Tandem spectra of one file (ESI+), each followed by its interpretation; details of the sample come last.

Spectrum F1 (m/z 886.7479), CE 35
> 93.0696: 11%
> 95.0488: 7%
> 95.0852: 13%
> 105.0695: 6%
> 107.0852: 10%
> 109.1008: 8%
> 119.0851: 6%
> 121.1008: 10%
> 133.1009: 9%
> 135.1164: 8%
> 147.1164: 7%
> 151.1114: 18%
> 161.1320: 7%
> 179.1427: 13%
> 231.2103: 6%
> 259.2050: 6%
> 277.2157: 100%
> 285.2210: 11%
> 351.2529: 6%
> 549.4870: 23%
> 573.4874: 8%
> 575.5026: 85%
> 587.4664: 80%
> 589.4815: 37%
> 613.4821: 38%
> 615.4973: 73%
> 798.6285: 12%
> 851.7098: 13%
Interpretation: Best ion formula, uncertain: C55H100NO7+. Observed at 10.3 min.
Peak assignments: 93.0696: C7H9+; 95.0488: C6H7O+; 95.0852: C7H11+; 105.0695: C8H9+; 107.0852: C8H11+; 109.1008: C8H13+; 119.0851: C9H11+; 121.1008: C9H13+; 135.1164: C10H15+; 147.1164: C11H15+; 151.1114: C10H15O+; 161.1320: C12H17+; 179.1427: C12H19O+; 231.2103: C17H27+; 259.2050: C18H27O+; 277.2157: C18H29O2+; 285.2210: C20H29O+; 351.2529: C21H35O4+; 549.4870: C35H65O4+; 573.4874: C37H65O4+; 575.5026: C37H67O4+; 587.4664: C37H63O5+; 589.4815: C37H65O5+; 613.4821: C39H65O5+; 615.4973: C39H67O5+; 851.7098: C55H95O6+ loss of H2O + NH3

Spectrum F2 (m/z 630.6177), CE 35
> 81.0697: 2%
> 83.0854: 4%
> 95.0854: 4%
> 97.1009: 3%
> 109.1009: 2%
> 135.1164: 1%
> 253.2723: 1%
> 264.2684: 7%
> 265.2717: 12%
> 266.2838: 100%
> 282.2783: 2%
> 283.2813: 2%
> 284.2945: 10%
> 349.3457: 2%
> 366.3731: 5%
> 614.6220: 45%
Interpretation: The ion is C42H80NO2+. Observed at 9.9 min.
Peak assignments: 264.2684: C18H34N+; 266.2838: C18H36N+; 284.2945: C18H38NO+; 366.3731: C24H48NO+

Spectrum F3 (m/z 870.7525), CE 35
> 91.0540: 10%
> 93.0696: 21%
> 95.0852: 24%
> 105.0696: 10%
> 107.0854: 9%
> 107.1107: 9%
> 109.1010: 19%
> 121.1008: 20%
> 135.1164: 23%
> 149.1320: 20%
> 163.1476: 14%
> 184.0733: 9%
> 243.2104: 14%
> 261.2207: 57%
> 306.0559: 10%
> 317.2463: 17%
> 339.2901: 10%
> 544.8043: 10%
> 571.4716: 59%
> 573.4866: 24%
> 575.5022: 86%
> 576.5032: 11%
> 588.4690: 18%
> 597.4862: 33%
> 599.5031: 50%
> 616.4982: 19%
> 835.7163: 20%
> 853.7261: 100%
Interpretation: Lipid: TG 52:5 (C55H96O6, [M+NH4]+). Observed at 10.1 min.
Peak assignments: 91.0540: C7H7+; 93.0696: C7H9+; 95.0852: C7H11+; 105.0696: C8H9+; 107.0854: C8H11+; 109.1010: C8H13+; 121.1008: C9H13+; 135.1164: C10H15+; 149.1320: C11H17+; 163.1476: C12H19+; 243.2104: C18H27+; 261.2207: C18H29O+; 317.2463: C21H33O2+; 339.2901: C24H37N+•; 571.4716: C37H63O4+; 573.4866: C37H65O4+; 575.5022: C37H67O4+; 597.4862: C39H65O4+; 599.5031: C39H67O4+; 835.7163: C55H95O5+ loss of H2O + NH3; 853.7261: C55H97O6+ loss of NH3

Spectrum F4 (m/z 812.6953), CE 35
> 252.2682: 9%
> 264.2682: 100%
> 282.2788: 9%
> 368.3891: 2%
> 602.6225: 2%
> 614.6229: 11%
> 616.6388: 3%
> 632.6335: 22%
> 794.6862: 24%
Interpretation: Level 3: HexCer 18:1;O2/24:0 | C48H93NO8 | [M+H]+. Observed at 9.8 min.
Peak assignments: 252.2682: C17H34N+; 264.2682: C18H34N+; 282.2788: C18H36NO+; 614.6229: C42H80NO+; 632.6335: C42H82NO2+; 794.6862: C48H92NO7+ loss of H2O

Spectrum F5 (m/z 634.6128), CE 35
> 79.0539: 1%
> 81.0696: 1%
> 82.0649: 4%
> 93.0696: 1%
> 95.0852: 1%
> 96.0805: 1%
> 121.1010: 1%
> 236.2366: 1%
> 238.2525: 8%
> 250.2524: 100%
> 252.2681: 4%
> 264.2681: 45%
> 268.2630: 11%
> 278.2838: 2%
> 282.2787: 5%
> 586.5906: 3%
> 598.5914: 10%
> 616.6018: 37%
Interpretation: Fragments are those of a ceramide. Mass fits Cer 41:2;O2, C41H79NO3, as [M+H]+. Observed at 9.6 min.
Peak assignments: 82.0649: C5H8N+; 238.2525: C16H32N+; 250.2524: C17H32N+; 264.2681: C18H34N+; 268.2630: C17H34NO+; 282.2787: C18H36NO+; 598.5914: C41H76NO+ loss of 2 H2O; 616.6018: C41H78NO2+ loss of H2O

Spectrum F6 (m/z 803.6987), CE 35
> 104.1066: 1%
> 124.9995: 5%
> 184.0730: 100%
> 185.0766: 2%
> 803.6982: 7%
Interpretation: Ion C46H96N2O6P+, likely [M+H]+ of C46H95N2O6P; structure open. Class: Sphingolipids. Observed at 9.6 min.
Peak assignments: 124.9995: C2H6O4P+; 184.0730: C5H15NO4P+; 803.6982: precursor

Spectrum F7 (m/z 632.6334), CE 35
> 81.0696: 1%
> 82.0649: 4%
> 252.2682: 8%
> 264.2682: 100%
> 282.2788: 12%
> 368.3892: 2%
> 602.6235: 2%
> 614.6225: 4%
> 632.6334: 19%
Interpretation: The ion is C42H82NO2+. Class: Sphingolipids. Observed at 10.5 min.
Peak assignments: 252.2682: C17H34N+; 264.2682: C18H34N+; 282.2788: C18H36NO+; 614.6225: C42H80NO+ loss of H2O; 632.6334: precursor

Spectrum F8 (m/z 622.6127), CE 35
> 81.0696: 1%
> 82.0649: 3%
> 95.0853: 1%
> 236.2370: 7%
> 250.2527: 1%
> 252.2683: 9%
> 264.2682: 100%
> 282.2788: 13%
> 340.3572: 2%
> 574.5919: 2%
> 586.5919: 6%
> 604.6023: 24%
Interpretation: Head-group and chain ions give ceramide: Cer 18:1;O2/22:0, C40H79NO3, [M+H]+. Double-bond positions are not determined. Observed at 9.9 min.
Peak assignments: 236.2370: C16H30N+; 252.2683: C17H34N+; 264.2682: C18H34N+; 282.2788: C18H36NO+; 586.5919: C40H76NO+ loss of 2 H2O; 604.6023: C40H78NO2+ loss of H2O

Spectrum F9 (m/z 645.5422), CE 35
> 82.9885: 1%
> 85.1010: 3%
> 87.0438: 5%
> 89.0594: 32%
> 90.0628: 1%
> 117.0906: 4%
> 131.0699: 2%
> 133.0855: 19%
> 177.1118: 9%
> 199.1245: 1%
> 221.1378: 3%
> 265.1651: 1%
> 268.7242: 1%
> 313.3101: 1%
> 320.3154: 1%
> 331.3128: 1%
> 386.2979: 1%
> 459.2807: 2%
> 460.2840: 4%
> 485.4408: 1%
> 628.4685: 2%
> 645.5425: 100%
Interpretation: Best ion formula, uncertain: C39H74NaO5+. Observed at 9.8 min.
Peak assignments: 85.1010: C6H13+; 87.0438: C4H7O2+; 117.0906: C6H13O2+; 131.0699: C6H11O3+; 645.5425: precursor

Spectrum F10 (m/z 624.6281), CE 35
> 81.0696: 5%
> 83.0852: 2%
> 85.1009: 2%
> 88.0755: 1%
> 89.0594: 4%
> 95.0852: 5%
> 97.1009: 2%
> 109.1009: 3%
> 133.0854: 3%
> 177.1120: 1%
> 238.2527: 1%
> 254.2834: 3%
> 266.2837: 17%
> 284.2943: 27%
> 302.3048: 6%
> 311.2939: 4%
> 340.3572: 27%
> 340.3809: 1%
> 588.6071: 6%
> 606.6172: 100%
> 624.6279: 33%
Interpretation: [M+H]+ of Cer 40:0;O2, C40H81NO3; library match, given at the level the spectrum supports. Only the total of carbons and double bonds is known. Class: ceramide. Observed at 10.1 min.
Peak assignments: 95.0852: C7H11+; 97.1009: C7H13+; 109.1009: C8H13+; 254.2834: C17H36N+; 266.2837: C18H36N+; 284.2943: C18H38NO+; 302.3048: C18H40NO2+; 340.3572: C22H46NO+; 588.6071: C40H78NO+ loss of 2 H2O; 606.6172: C40H80NO2+ loss of H2O; 624.6279: precursor

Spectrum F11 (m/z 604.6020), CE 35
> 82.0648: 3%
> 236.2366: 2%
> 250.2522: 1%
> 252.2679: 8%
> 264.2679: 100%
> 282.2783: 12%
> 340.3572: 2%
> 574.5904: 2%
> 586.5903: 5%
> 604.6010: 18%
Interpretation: The ion is C40H78NO2+. Class: Sphingolipids. Observed at 9.9 min.
Peak assignments: 252.2679: C17H34N+; 264.2679: C18H34N+; 282.2783: C18H36NO+; 586.5903: C40H76NO+ loss of H2O; 604.6010: precursor

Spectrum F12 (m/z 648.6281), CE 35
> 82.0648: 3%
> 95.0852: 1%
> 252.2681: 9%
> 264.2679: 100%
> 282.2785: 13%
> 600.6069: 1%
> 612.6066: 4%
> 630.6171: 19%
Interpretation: Level 3: Cer 18:1;O2/24:1 | C42H81NO3 | [M+H]+. Observed at 9.9 min.
Peak assignments: 252.2681: C17H34N+; 264.2679: C18H34N+; 282.2785: C18H36NO+; 612.6066: C42H78NO+ loss of 2 H2O; 630.6171: C42H80NO2+ loss of H2O

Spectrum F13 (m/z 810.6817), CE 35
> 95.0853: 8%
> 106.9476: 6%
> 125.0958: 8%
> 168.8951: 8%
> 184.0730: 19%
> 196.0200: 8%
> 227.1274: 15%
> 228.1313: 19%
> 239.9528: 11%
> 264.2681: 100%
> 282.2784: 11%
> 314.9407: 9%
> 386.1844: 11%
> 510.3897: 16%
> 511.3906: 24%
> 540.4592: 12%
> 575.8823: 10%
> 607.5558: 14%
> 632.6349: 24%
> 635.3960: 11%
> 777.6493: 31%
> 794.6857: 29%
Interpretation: Level 3: HexCer 18:1;O2/24:1 | C48H91NO8 | [M+H]+. Observed at 9.8 min.
Peak assignments: 95.0853: C7H11+; 125.0958: C8H13O+; 227.1274: C12H19O4+; 264.2681: C18H34N+; 282.2784: C18H36NO+; 510.3897: C30H54O6+•; 540.4592: C32H62NO5+

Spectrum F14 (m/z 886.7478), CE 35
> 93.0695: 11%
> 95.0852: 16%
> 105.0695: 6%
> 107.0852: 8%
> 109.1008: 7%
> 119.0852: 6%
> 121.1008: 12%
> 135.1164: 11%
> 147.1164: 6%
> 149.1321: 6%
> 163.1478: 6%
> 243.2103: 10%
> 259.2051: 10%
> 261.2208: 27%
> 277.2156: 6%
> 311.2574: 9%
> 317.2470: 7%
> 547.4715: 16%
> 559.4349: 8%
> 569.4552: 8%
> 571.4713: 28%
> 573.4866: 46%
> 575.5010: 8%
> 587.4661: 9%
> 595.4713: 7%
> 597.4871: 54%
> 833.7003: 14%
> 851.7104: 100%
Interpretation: Ion C55H100NO7+, likely [M+NH4]+ of C55H96O7; structure open. Class: Glycerolipids. Observed at 9.8 min.
Peak assignments: 93.0695: C7H9+; 95.0852: C7H11+; 105.0695: C8H9+; 107.0852: C8H11+; 109.1008: C8H13+; 119.0852: C9H11+; 121.1008: C9H13+; 135.1164: C10H15+; 147.1164: C11H15+; 149.1321: C11H17+; 163.1478: C12H19+; 243.2103: C18H27+; 259.2051: C18H27O+; 261.2208: C18H29O+; 277.2156: C18H29O2+; 311.2574: C19H35O3+; 317.2470: C21H33O2+; 547.4715: C35H63O4+; 559.4349: C35H59O5+; 569.4552: C37H61O4+; 571.4713: C37H63O4+; 573.4866: C37H65O4+; 575.5010: C37H67O4+; 587.4661: C37H63O5+; 597.4871: C39H65O4+; 833.7003: C55H93O5+ loss of 2 H2O + NH3; 851.7104: C55H95O6+ loss of H2O + NH3

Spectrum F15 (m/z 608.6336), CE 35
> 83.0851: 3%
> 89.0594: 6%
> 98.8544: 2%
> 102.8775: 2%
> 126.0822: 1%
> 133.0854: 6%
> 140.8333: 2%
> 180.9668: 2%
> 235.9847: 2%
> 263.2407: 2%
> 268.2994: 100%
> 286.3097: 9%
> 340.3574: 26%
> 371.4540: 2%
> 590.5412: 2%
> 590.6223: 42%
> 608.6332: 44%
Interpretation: Ion C40H82NO2+, likely [M+H]+ of C40H81NO2; structure open. Class: Fatty Acyls. Observed at 10.4 min.
Peak assignments: 268.2994: C18H38N+; 286.3097: C18H40NO+; 340.3574: C22H46NO+; 590.6223: C40H80NO+ loss of H2O; 608.6332: precursor
Possible structures for C40H81NO2 [M+H]+ (probability): N-[(2S,3R)-3-hydroxyoctadecan-2-yl]docosanamide, CCCCCCCCCCCCCCCCCCCCCC(=O)NC(C)C(O)CCCCCCCCCCCCCCC (0.30); CCCCCCCCCCCCCCCCCCCCCC(=O)NC(CO)CCCCCCCCCCCCCCCC (in silico) (0.05); none of these (0.65)

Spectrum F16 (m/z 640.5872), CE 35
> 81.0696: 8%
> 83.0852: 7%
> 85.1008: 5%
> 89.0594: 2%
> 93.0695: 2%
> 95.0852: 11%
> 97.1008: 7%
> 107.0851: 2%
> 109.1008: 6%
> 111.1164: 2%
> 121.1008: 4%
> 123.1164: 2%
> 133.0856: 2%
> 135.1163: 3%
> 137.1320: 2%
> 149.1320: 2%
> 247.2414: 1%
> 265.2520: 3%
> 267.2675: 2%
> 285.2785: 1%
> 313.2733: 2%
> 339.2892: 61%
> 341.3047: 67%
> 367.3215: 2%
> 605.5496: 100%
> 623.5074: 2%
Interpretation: Fragments are those of a diacylglycerol. Mass fits DG 18:0_18:1, C39H74O5, as [M+NH4]+. Observed at 9.8 min.
Peak assignments: 81.0696: C6H9+; 83.0852: C6H11+; 85.1008: C6H13+; 95.0852: C7H11+; 97.1008: C7H13+; 109.1008: C8H13+; 121.1008: C9H13+; 339.2892: C21H39O3+; 341.3047: C21H41O3+; 605.5496: C39H73O4+ loss of H2O + NH3

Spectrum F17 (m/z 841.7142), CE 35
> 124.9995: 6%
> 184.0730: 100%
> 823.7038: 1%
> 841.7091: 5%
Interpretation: Lipid SM 44:2;O2 (C49H97N2O6P, [M+H]+); chains and positions are not fixed. Observed at 9.6 min.
Peak assignments: 124.9995: C2H6O4P+; 184.0730: C5H15NO4P+; 841.7091: precursor

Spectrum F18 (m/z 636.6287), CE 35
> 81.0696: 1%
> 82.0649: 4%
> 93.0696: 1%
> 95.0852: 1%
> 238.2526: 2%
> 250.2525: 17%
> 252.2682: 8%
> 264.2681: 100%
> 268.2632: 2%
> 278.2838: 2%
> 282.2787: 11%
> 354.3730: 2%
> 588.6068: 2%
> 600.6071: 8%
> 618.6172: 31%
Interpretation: Fragments are those of a ceramide. Mass fits Cer 18:1;O2/23:0, C41H81NO3, as [M+H]+. Observed at 10.2 min.
Peak assignments: 250.2525: C17H32N+; 252.2682: C17H34N+; 264.2681: C18H34N+; 282.2787: C18H36NO+; 600.6071: C41H78NO+ loss of 2 H2O; 618.6172: C41H80NO2+ loss of H2O

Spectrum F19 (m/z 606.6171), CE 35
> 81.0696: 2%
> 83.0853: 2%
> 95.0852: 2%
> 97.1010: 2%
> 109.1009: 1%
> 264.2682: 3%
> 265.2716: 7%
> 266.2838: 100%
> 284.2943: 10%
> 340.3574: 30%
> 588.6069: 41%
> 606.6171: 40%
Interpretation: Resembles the [M+H]+ spectrum of Cer 40:1;O2 (m/z 622.6133); the precursor differs by -O. So [M+H]+ of C40H79NO2. Likely change: one oxygen fewer (a deoxy form). The link is tentative. Observed at 9.9 min.
Peak assignments: 95.0852: C7H11+; 97.1010: C7H13+; 109.1009: C8H13+; 264.2682: C18H34N+; 266.2838: C18H36N+; 284.2943: C18H38NO+; 340.3574: C22H46NO+; 588.6069: C40H78NO+ loss of H2O; 606.6171: precursor

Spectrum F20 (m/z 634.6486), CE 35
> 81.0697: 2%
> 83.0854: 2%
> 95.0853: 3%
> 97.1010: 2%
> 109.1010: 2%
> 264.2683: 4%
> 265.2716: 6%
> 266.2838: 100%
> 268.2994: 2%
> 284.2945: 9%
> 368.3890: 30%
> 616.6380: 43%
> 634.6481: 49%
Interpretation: The ion is C42H84NO2+. Observed at 10.4 min.
Peak assignments: 264.2683: C18H34N+; 266.2838: C18H36N+; 284.2945: C18H38NO+; 368.3890: C24H50NO+; 616.6380: C42H82NO+ loss of H2O; 634.6481: precursor
Possible structures for C42H83NO2 [M+H]+ (probability): N-[(E,2S,3R)-3-hydroxyoctadec-4-en-2-yl]tetracosanamide, CCCCCCCCCCCCCC=CC(O)C(C)NC(=O)CCCCCCCCCCCCCCCCCCCCCCC (0.30); none of these (0.70)

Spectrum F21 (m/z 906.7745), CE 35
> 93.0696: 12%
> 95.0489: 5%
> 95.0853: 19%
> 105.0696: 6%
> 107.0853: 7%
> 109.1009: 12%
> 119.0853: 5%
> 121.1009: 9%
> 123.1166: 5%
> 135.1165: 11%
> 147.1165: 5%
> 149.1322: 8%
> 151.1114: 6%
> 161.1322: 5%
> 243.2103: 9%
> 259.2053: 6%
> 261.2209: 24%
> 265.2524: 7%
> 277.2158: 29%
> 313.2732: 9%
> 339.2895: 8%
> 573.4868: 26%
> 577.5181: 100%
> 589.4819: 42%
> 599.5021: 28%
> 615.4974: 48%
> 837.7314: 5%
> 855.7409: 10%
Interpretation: C55H100O8, [M+NH4]+: TG 52:3;O2 or an isomer (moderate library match). Class: triacylglycerol. Observed at 10.4 min.
Peak assignments: 107.0853: C8H11+; 109.1009: C8H13+; 121.1009: C9H13+; 123.1166: C9H15+; 135.1165: C10H15+; 149.1322: C11H17+; 243.2103: C18H27+; 261.2209: C18H29O+; 265.2524: C18H33O+; 277.2158: C18H29O2+; 313.2732: C19H37O3+; 339.2895: C21H39O3+; 573.4868: C37H65O4+; 577.5181: C37H69O4+; 589.4819: C37H65O5+

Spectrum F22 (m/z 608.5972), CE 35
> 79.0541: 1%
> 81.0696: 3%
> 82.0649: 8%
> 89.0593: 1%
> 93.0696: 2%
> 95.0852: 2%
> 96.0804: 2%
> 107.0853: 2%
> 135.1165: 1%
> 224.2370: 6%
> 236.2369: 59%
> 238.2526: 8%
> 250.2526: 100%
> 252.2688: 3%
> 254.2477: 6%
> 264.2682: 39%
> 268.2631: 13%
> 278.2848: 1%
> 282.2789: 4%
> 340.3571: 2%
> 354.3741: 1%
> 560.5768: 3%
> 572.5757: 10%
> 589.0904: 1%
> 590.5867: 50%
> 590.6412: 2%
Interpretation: [M+H]+ of Cer 39:1;O2, C39H77NO3 (rule-based lipid annotation). Observed at 9.6 min.
Peak assignments: 82.0649: C5H8N+; 224.2370: C15H30N+; 236.2369: C16H30N+; 238.2526: C16H32N+; 250.2526: C17H32N+; 254.2477: C16H32NO+; 264.2682: C18H34N+; 268.2631: C17H34NO+; 282.2789: C18H36NO+; 572.5757: C39H74NO+ loss of 2 H2O; 590.5867: C39H76NO2+ loss of H2O

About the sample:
Organism or sample type: Homo sapiens
Instrument: Obitrap ID-X Tribrid
Study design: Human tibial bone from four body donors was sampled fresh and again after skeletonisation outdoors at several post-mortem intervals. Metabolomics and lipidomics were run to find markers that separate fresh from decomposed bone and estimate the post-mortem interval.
Material: tibial bone
Clinical group: deceased body donor
Decomposition stage: Fresh
Method: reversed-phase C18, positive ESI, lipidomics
Time: 2-10 days (fresh, pre-placement)
Title: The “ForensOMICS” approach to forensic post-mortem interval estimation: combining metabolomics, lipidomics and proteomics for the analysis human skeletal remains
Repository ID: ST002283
